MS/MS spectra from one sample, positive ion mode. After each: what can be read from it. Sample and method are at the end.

dict(Title="F1", SelectedIonMz=319.2840, PrecursorCharge="1+", mz=[81.0700, 85.1013, 89.0598, 95.0855, 97.1012, 107.0703, 133.0859, 151.0965], abundance=[3, 19, 100, 3, 2, 5, 20, 30], label=["", "C6H13+", "", "", "C7H13+", "C4H11O3+", "", "C6H15O4+"])
Annotation: [M+H]+ of C18H38O4. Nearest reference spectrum Triethylene Glycol Monododecyl Ether, C(O)COCCOCCOCCCCCCCCCCCC; the fit is partial, so an isomer is as likely. Chain isomers are possible. It comes off at 655 s.

dict(Title="F2", SelectedIonMz=663.4538, PrecursorCharge="1+", mz=[327.0780, 383.1406, 439.2032, 495.2657, 551.3281, 607.3912, 663.4518], abundance=[27, 44, 59, 100, 58, 33, 5], label=["", "C22H24O4P+", "C26H32O4P+", "C30H40O4P+", "C34H48O4P+", "C38H56O4P+", "C42H64O4P+ precursor"])
Annotation: Level 2: Tris(2,4-di-tert-butylphenyl)phosphate | C42H63O4P | [M+H]+ | CC(C)(C)c1ccc(OP(=O)(Oc2ccc(C(C)(C)C)cc2C(C)(C)C)Oc2ccc(C(C)(C)C)cc2C(C)(C)C)c(C(C)(C)C)c1. It comes off at 658 s.

dict(Title="F3", SelectedIonMz=356.3524, PrecursorCharge="1+", mz=[81.0700, 83.0856, 85.1013, 95.0855, 97.0649, 97.1012, 100.0758, 107.0857, 109.1012, 111.0806, 111.1168, 114.0914, 121.1012, 123.1167, 125.0960, 128.1068, 135.1169, 149.1324, 163.1480, 303.3039, 321.3146, 338.3413], abundance=[23, 35, 10, 28, 10, 39, 13, 9, 20, 10, 16, 15, 19, 10, 9, 9, 24, 19, 10, 31, 41, 100], label=["C6H9+", "C6H11+", "C6H13+", "C7H11+", "C6H9O+", "C7H13+", "C5H10NO+", "C8H11+", "C8H13+", "C7H11O+", "C8H15+", "C6H12NO+", "C9H13+", "C9H15+", "C8H13O+", "C7H14NO+", "C10H15+", "C11H17+", "C12H19+", "C22H39+", "C22H41O+", "C22H44NO+"])
Annotation: Ion formula C22H46NO2+; adduct and structure open. Estimated probability 1.00. It comes off at 669 s.

dict(Title="F4", SelectedIonMz=300.2892, PrecursorCharge="1+", mz=[81.0700, 83.0856, 85.1012, 89.0598, 90.0913, 95.0857, 97.1012, 103.0390, 109.1011, 123.1170, 133.0859, 177.1121, 228.2320, 241.1076, 258.2795, 268.2639, 272.2943, 282.1952, 282.2792, 283.1761, 283.2627, 300.2893], abundance=[14, 12, 14, 26, 12, 20, 4, 76, 9, 4, 13, 4, 4, 3, 3, 7, 4, 2, 24, 13, 83, 100], label=["C6H9+", "C6H11+", "C6H13+", "", "C4H12NO+", "C7H11+", "C7H13+", "", "C8H13+", "C9H15+", "", "", "C14H30NO+", "", "", "C17H34NO+", "C17H38NO+", "", "C18H36NO+", "", "C18H35O2+", "C18H38NO2+ precursor"])
Annotation: Ion formula C18H38NO2+; adduct and structure open. Likely class: Organonitrogen compounds. May be an in-source fragment. Estimated probability 1.00. It comes off at 658 s.

dict(Title="F5", SelectedIonMz=333.2997, PrecursorCharge="1+", mz=[83.0855, 85.1013, 89.0598, 97.1013, 99.1169, 111.1166, 117.0910, 133.0858, 141.1636, 151.0965, 193.1433], abundance=[8, 100, 22, 4, 5, 3, 18, 3, 5, 7, 3], label=["C6H11+", "C6H13+", "", "C7H13+", "C7H15+", "", "C6H13O2+", "", "C10H21+", "C6H15O4+", ""])
Annotation: Ion formula C19H41O4+; adduct and structure open. Estimated probability 0.99. It comes off at 667 s.

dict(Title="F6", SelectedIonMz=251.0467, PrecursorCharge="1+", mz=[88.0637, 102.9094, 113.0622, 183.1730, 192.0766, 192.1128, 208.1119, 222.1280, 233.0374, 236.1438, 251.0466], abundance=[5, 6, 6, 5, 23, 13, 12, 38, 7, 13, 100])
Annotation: Not annotated. It comes off at 657 s.

dict(Title="F7", SelectedIonMz=354.3366, PrecursorCharge="1+", mz=[81.0700, 83.0856, 85.1012, 95.0855, 97.1012, 98.0964, 109.1012, 111.1167, 116.1070, 121.1011, 123.1165, 125.1324, 133.1014, 135.1166, 147.1168, 155.1432, 161.1327, 301.2886, 309.3143, 319.2994, 337.3101, 354.3367], abundance=[40, 45, 13, 50, 58, 11, 24, 33, 18, 11, 13, 12, 10, 10, 9, 12, 10, 13, 12, 24, 12, 100], label=["C6H9+", "C6H11+", "C6H13+", "C7H11+", "C7H13+", "C6H12N+", "C8H13+", "C8H15+", "C6H14NO+", "C9H13+", "C9H15+", "C9H17+", "C10H13+", "C10H15+", "C11H15+", "C10H19O+", "C12H17+", "C22H37+", "C21H41O+", "C22H39O+", "C22H41O2+", "C22H44NO2+ precursor"])
Annotation: Ion formula C22H44NO2+; adduct and structure open. Estimated probability 0.96. It comes off at 671 s.

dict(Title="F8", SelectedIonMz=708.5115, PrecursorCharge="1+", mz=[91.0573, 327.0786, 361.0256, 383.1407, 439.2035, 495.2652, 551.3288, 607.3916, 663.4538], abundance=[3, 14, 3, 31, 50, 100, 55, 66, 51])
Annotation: No annotation. It comes off at 660 s.

dict(Title="F9", SelectedIonMz=336.3259, PrecursorCharge="1+", mz=[81.0700, 83.0856, 93.0700, 95.0855, 97.1011, 105.0700, 107.0856, 109.1012, 111.1168, 114.0913, 121.1012, 123.1168, 128.1069, 133.1012, 135.1166, 137.1324, 147.1168, 149.1326, 161.1327, 301.2883, 319.2994, 336.3263], abundance=[95, 65, 22, 99, 54, 18, 24, 77, 23, 17, 37, 35, 16, 22, 31, 20, 18, 17, 18, 55, 100, 48], label=["C6H9+", "C6H11+", "C7H9+", "C7H11+", "C7H13+", "C8H9+", "C8H11+", "C8H13+", "C8H15+", "C6H12NO+", "C9H13+", "C9H15+", "C7H14NO+", "C10H13+", "C10H15+", "C10H17+", "C11H15+", "C11H17+", "C12H17+", "C22H37+", "C22H39O+", "C22H42NO+ precursor"])
Annotation: Ion formula C22H42NO+; adduct and structure open. Estimated probability 0.99. It comes off at 678 s.

dict(Title="F10", SelectedIonMz=394.3527, PrecursorCharge="1+", mz=[85.1012, 89.0597, 107.0698, 112.0756, 113.1328, 130.0861, 133.0857, 177.1121, 195.1230, 354.9836, 364.3224, 370.8698, 377.3269], abundance=[10, 100, 5, 35, 5, 24, 40, 9, 59, 5, 7, 7, 41], label=["C6H13+", "", "C4H11O3+", "", "C8H17+", "", "", "", "C8H19O5+", "", "", "", "C21H45O5+"])
Annotation: Ion formula C21H48NO5+; adduct and structure open. Estimated probability 1.00. It comes off at 668 s.

dict(Title="F11", SelectedIonMz=282.2787, PrecursorCharge="1+", mz=[81.0700, 83.0856, 93.0699, 95.0855, 97.0648, 97.1012, 100.0756, 107.0855, 109.1011, 111.0804, 111.1168, 114.0913, 121.1011, 123.1167, 125.0960, 128.1069, 135.1167, 149.1325, 163.1481, 247.2419, 265.2523, 282.2787], abundance=[36, 60, 17, 40, 19, 60, 21, 19, 25, 19, 28, 22, 30, 11, 12, 14, 35, 24, 15, 42, 36, 100], label=["C6H9+", "C6H11+", "C7H9+", "C7H11+", "C6H9O+", "C7H13+", "C5H10NO+", "C8H11+", "C8H13+", "C7H11O+", "C8H15+", "C6H12NO+", "C9H13+", "C9H15+", "C8H13O+", "C7H14NO+", "C10H15+", "C11H17+", "", "C18H31+", "C18H33O+", "C18H36NO+ precursor"])
Annotation: Ion formula C18H36NO+; adduct and structure open. Estimated probability 1.00. It comes off at 672 s.

dict(Title="F12", SelectedIonMz=363.3105, PrecursorCharge="1+", mz=[85.1013, 89.0598, 97.1013, 107.0703, 133.0859, 151.0966, 177.1120, 195.1228, 363.3103], abundance=[17, 100, 3, 6, 36, 6, 7, 19, 6], label=["C6H13+", "", "", "C4H11O3+", "", "C6H15O4+", "", "C8H19O5+", "C20H43O5+ precursor"])
Annotation: Ion formula C20H43O5+; adduct and structure open. Estimated probability 1.00. It comes off at 654 s.

dict(Title="F13", SelectedIonMz=422.2900, PrecursorCharge="1+", mz=[89.0598, 99.0805, 109.1014, 111.0806, 112.0839, 113.0960, 127.1115, 149.0237, 186.2023, 225.1523, 255.2321, 260.8360, 306.8186, 324.2107, 360.2495, 393.8879], abundance=[6, 10, 5, 8, 4, 50, 7, 22, 5, 5, 100, 5, 4, 4, 5, 5], label=["", "C6H11O+", "C8H13+", "C7H11O+", "", "C7H13O+", "C8H15O+", "C8H5O3+", "", "", "C16H31O2+", "", "", "", "", ""])
Annotation: Ion formula C24H40NO5+; adduct and structure open. Estimated probability 0.95. It comes off at 662 s.

dict(Title="F14", SelectedIonMz=526.4312, PrecursorCharge="1+", mz=[85.1014, 89.0598, 97.1010, 133.0857, 151.1921, 177.1126, 271.2631, 309.7940, 509.4042], abundance=[8, 100, 6, 66, 5, 10, 7, 7, 8], label=["C6H13+", "", "C7H13+", "", "", "", "C17H35O2+", "", "C27H57O8+"])
Annotation: C27H60NO8+; most likely C27H56O8 as [M+NH4]+. No structure assigned. Estimated probability 0.94. It comes off at 666 s.
Chance of each structure for C27H56O8 [M+NH4]+: CCCCCCCCCCCCCOCCOCCOCCOCCOCCOCCOCCO, p=0.19 | CCCCCCCCCCCC(C)OCCOCCOCCOCCOCCOCCOCCO (in silico), p=0.10 | none of these, p=0.71

dict(Title="F15", SelectedIonMz=662.4838, PrecursorCharge="1+", mz=[87.0441, 89.0597, 121.0646, 131.0703, 133.0855, 135.0804, 147.0806, 149.0963, 163.1109, 165.0911, 175.0965, 177.1123, 233.1902, 255.1585, 259.2058, 277.2159, 313.1990, 317.2494, 321.2433, 399.2377, 447.3427, 511.3612], abundance=[84, 45, 36, 37, 34, 6, 34, 19, 14, 14, 21, 16, 63, 6, 18, 100, 5, 5, 6, 18, 6, 6], label=["C4H7O2+", "", "C8H9O+", "C6H11O3+", "", "C9H11O+", "C10H11O+", "C10H13O+", "C11H15O+", "C10H13O2+", "C8H15O4+", "", "C16H25O+", "C14H23O4+", "C18H27O+", "C18H29O2+", "", "", "C20H33O3+", "", "", ""])
Annotation: C35H68NO10+; most likely C35H64O10 as [M+NH4]+. No structure assigned. Estimated probability 0.96. It comes off at 649 s.

dict(Title="F16", SelectedIonMz=372.3473, PrecursorCharge="1+", mz=[81.0700, 98.0964, 116.1069, 134.1175, 297.2783, 354.3367, 372.3473], abundance=[3, 57, 70, 100, 8, 71, 19], label=["", "C6H12N+", "C6H14NO+", "C6H16NO2+", "C19H37O2+", "C22H44NO2+", "C22H46NO3+ precursor"])
Annotation: C22H46NO3+; most likely C22H45NO3 as [M+H]+. No structure assigned. Estimated probability 0.99. It comes off at 666 s.
Chance of each structure for C22H45NO3 [M+H]+: N,N-bis(2-hydroxypropyl)hexadecanamide, CCCCCCCCCCCCCCCC(=O)N(CC(C)O)CC(C)O, p=0.47 | none of these, p=0.53

dict(Title="F17", SelectedIonMz=338.3415, PrecursorCharge="1+", mz=[81.0700, 83.0856, 85.1012, 93.0698, 95.0855, 97.0648, 97.1012, 100.0757, 107.0856, 109.1012, 111.0803, 111.1167, 114.0914, 121.1012, 123.1167, 125.0961, 135.1168, 149.1323, 163.1483, 303.3041, 321.3149, 338.3415], abundance=[34, 56, 16, 13, 39, 17, 51, 16, 16, 31, 18, 27, 21, 27, 14, 13, 28, 20, 13, 32, 48, 100], label=["C6H9+", "C6H11+", "C6H13+", "C7H9+", "C7H11+", "C6H9O+", "C7H13+", "C5H10NO+", "C8H11+", "C8H13+", "C7H11O+", "C8H15+", "C6H12NO+", "C9H13+", "C9H15+", "C8H13O+", "C10H15+", "C11H17+", "C12H19+", "C22H39+", "C22H41O+", "C22H44NO+ precursor"])
Annotation: Ion formula C22H44NO+; adduct and structure open. Estimated probability 1.00. It comes off at 668 s.

dict(Title="F18", SelectedIonMz=336.3258, PrecursorCharge="1+", mz=[81.0700, 83.0857, 85.1013, 89.0598, 93.0700, 95.0855, 97.1012, 107.0854, 109.1012, 111.1168, 119.0855, 121.1012, 123.1168, 133.1014, 135.1167, 147.1168, 149.1324, 151.0967, 161.1327, 301.2881, 319.2991, 336.3271], abundance=[90, 53, 23, 46, 32, 95, 60, 23, 75, 19, 21, 41, 38, 30, 33, 27, 28, 51, 24, 54, 100, 40], label=["C6H9+", "C6H11+", "C6H13+", "", "C7H9+", "C7H11+", "C7H13+", "C8H11+", "C8H13+", "C8H15+", "C9H11+", "C9H13+", "C9H15+", "C10H13+", "C10H15+", "C11H15+", "C11H17+", "", "C12H17+", "C22H37+", "C22H39O+", "C22H42NO+ precursor"])
Annotation: C22H42NO+; most likely C22H41NO as [M+H]+. No structure assigned. Estimated probability 0.94. It comes off at 652 s.

dict(Title="F19", SelectedIonMz=688.5206, PrecursorCharge="1+", mz=[85.1013, 87.0441, 89.0598, 97.1012, 117.0910, 133.0859, 169.1947, 177.1122, 221.1394, 257.2477, 301.2737], abundance=[16, 7, 100, 4, 10, 52, 3, 17, 3, 5, 3], label=["C6H13+", "C4H7O2+", "C4H9O2+", "", "C6H13O2+", "C6H13O3+", "", "C8H17O4+", "", "C16H33O2+", ""])
Annotation: C34H74NO12+; most likely C34H70O12 as [M+NH4]+. No structure assigned. Estimated probability 0.99. It comes off at 648 s.
Chance of each structure for C34H70O12 [M+NH4]+: CCCCCCCCCCCCOCCOCCOCCOCCOCCOCCOCCOCCOCCOCCOCCO, p=0.46 | CCCCCCCCCCOCC(C)OCC(C)OCCOCCOCCOCCOCCOCCOCCOCCOCCO (in silico), p=0.06 | none of these, p=0.48

dict(Title="F20", SelectedIonMz=228.2322, PrecursorCharge="1+", mz=[81.0700, 83.0856, 93.0699, 95.0855, 97.0649, 97.1012, 107.0855, 109.1012, 111.0805, 119.0855, 123.1167, 133.1011, 135.1167, 137.0961, 147.1167, 149.1325, 151.1483, 163.9648, 175.1481, 193.1587, 211.1695, 228.2322], abundance=[15, 13, 5, 38, 3, 11, 3, 24, 4, 6, 3, 9, 2, 4, 4, 3, 5, 3, 27, 11, 4, 100], label=["C6H9+", "C6H11+", "C7H9+", "C7H11+", "C6H9O+", "C7H13+", "C8H11+", "C8H13+", "C7H11O+", "", "C9H15+", "", "", "", "", "", "C11H19+", "", "", "", "", "C14H30NO+ precursor"])
Annotation: Ion formula C14H30NO+; adduct and structure open. Estimated probability 0.97. It comes off at 656 s.

dict(Title="F21", SelectedIonMz=482.4050, PrecursorCharge="1+", mz=[83.0855, 85.1014, 89.0597, 97.1009, 117.0909, 133.0859, 177.1121, 195.1224, 271.2631, 283.1755, 315.2885, 465.3784], abundance=[2, 13, 100, 4, 4, 52, 15, 2, 6, 16, 2, 18], label=["", "C6H13+", "", "", "", "", "", "", "", "C12H27O7+", "", "C25H53O7+"])
Annotation: C25H56NO7+; most likely C25H52O7 as [M+NH4]+. No structure assigned. Estimated probability 0.98. It comes off at 666 s.
Chance of each structure for C25H52O7 [M+NH4]+: CCCCCCCCCCCCCOCCOCCOCCOCCOCCOCCO, p=0.30 | CC(C)CCCCCCCCCCOCCOCCOCCOCCOCCOCCO, p=0.09 | none of these, p=0.61

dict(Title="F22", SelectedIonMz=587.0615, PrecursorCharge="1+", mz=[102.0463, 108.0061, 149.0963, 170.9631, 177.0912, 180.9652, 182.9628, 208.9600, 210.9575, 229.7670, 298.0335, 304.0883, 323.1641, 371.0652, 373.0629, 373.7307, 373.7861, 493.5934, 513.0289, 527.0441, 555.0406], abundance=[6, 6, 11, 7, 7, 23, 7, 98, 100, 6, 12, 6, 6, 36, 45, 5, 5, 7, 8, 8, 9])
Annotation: No annotation. It comes off at 674 s.

dict(Title="F23", SelectedIonMz=267.2316, PrecursorCharge="1+", mz=[81.0701, 83.0856, 85.0285, 89.0602, 93.0699, 95.0854, 97.0649, 98.9841, 99.0441, 101.0961, 109.1013, 121.1013, 127.0756, 135.1163, 139.1119, 155.1067, 167.1435, 185.1333, 195.1740, 211.1479, 249.2215, 267.2324], abundance=[13, 19, 19, 4, 4, 15, 26, 18, 43, 5, 4, 5, 14, 4, 11, 14, 12, 3, 22, 4, 13, 100], label=["C6H9+", "C6H11+", "C4H5O2+", "", "C7H9+", "C7H11+", "C6H9O+", "", "C5H7O2+", "C6H13O+", "C8H13+", "C9H13+", "C7H11O2+", "C10H15+", "C9H15O+", "C9H15O2+", "C11H19O+", "", "C13H23O+", "", "C17H29O+", "C17H31O2+ precursor"])
Annotation: Ion formula C17H31O2+; adduct and structure open. Estimated probability 1.00. It comes off at 663 s.

dict(Title="F24", SelectedIonMz=352.3211, PrecursorCharge="1+", mz=[79.0543, 81.0700, 83.0857, 93.0698, 95.0855, 97.1012, 105.0697, 107.0856, 109.1012, 121.1015, 123.1169, 135.1167, 137.1326, 142.1588, 149.1323, 155.1425, 163.1483, 185.1535, 193.1007, 317.2841, 335.2941, 352.3206], abundance=[13, 82, 41, 17, 80, 18, 7, 9, 57, 25, 33, 18, 13, 18, 14, 34, 7, 41, 36, 39, 100, 19], label=["C6H7+", "C6H9+", "C6H11+", "C7H9+", "C7H11+", "C7H13+", "C8H9+", "C8H11+", "C8H13+", "C9H13+", "C9H15+", "C10H15+", "C10H17+", "", "C11H17+", "C10H19O+", "C12H19+", "C11H21O2+", "", "C22H37O+", "C22H39O2+", "C22H42NO2+ precursor"])
Annotation: Ion formula C22H42NO2+; adduct and structure open. Estimated probability 1.00. It comes off at 663 s.

dict(Title="F25", SelectedIonMz=335.2943, PrecursorCharge="1+", mz=[76.0526, 79.0544, 81.0700, 83.0856, 85.1014, 91.0542, 93.0701, 95.0855, 97.1014, 107.0855, 109.1014, 119.0857, 121.1013, 123.1164, 135.1169, 137.1324, 147.1166, 149.1321, 151.1488, 317.2849, 335.2942], abundance=[4, 7, 75, 18, 6, 4, 16, 100, 7, 8, 57, 8, 9, 27, 9, 8, 5, 5, 7, 24, 81], label=["", "C6H7+", "C6H9+", "C6H11+", "C6H13+", "C7H7+", "C7H9+", "C7H11+", "C7H13+", "C8H11+", "C8H13+", "C9H11+", "C9H13+", "C9H15+", "C10H15+", "C10H17+", "C11H15+", "C11H17+", "C11H19+", "C22H37O+", "C22H39O2+ precursor"])
Annotation: Ion formula C22H39O2+; adduct and structure open. Estimated probability 1.00. It comes off at 661 s.

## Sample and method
Source given for the study: environmental samples
Instrument: Q Exactive
Preparation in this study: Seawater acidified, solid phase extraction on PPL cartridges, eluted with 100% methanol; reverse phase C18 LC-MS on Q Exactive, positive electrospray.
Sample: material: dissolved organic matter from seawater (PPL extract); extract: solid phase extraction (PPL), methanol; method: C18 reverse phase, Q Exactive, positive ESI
Study: Lab ETNP 2017 and 2018
